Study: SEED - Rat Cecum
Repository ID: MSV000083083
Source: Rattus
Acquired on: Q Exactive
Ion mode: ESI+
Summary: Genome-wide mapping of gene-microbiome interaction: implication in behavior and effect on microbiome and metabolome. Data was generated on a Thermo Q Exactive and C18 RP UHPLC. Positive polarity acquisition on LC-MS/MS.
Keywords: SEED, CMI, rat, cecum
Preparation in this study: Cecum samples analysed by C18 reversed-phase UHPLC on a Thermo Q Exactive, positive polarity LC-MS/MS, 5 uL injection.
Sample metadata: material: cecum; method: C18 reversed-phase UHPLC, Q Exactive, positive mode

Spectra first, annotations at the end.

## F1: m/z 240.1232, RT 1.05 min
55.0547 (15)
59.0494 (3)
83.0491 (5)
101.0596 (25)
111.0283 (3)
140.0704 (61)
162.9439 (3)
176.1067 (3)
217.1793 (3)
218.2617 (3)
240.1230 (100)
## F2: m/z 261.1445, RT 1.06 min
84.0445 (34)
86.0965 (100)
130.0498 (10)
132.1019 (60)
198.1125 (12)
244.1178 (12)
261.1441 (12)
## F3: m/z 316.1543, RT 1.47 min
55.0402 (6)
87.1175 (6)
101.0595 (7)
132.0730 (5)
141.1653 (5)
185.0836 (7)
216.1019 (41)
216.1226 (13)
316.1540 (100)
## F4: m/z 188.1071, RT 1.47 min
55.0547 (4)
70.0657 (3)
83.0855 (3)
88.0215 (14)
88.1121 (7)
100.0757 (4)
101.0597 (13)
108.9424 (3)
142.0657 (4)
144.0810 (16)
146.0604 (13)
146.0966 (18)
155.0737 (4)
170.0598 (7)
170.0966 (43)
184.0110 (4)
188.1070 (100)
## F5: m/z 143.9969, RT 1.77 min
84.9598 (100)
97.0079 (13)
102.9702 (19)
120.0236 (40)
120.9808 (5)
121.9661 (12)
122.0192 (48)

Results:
F1 (240.1232): The ion is C12H18NO4+. (p = 0.99).
Chance of each structure for C12H17NO4 [M+H]+: CCc1c(O)c(=O)ccn1CCCCC(=O)O (in silico) (0.17); other (0.83)
Peaks: 240.1230 C12H18NO4+ (precursor); 176.1067 C11H14NO+ (CH2O2 + H2O lost); 140.0704 C7H10NO2+; 101.0596 C5H9O2+; 83.0491 C5H7O+; 59.0494 C3H7O+; 55.0547 C4H7+
F2 (261.1445): [M+H]+, C11H20N2O5, CC(C)CC(N=C(O)CCC(N)C(=O)O)C(=O)O, gamma-Glutamylleucine [level 2] Regioisomers cannot be ruled out by MS2.
Peaks: 261.1441 C11H21N2O5+ (precursor); 244.1178 C11H18NO5+ (NH3 lost); 198.1125 C10H16NO3+ (CH5NO2 lost); 132.1019 C6H14NO2+; 130.0498 C5H8NO3+; 86.0965 C5H12N+; 84.0445 C4H6NO+
F3 (316.1543): The ion is C18H22NO4+. (p = 0.98).
Peaks: 316.1540 C18H22NO4+ (precursor); 216.1226 C10H18NO4+; 216.1019 C13H14NO2+; 185.0836 C12H11NO+•; 101.0595 C5H9O2+; 87.1175 C6H15+
F4 (188.1071): The ion is C12H14NO+. (p = 1.00).
Peaks: 188.1070 C12H14NO+ (precursor); 170.0966 C12H12N+ (H2O lost); 146.0966 C10H12N+ (C2H2O lost); 146.0604 C9H8NO+ (C3H6 lost); 144.0810 C10H10N+ (C2H4O lost); 142.0657 C10H8N+ (C2H6O lost); 100.0757 C5H10NO+ (C7H4 lost); 83.0855 C6H11+; 70.0657 C4H8N+; 55.0547 C4H7+
F5 (143.9969): Unknown.
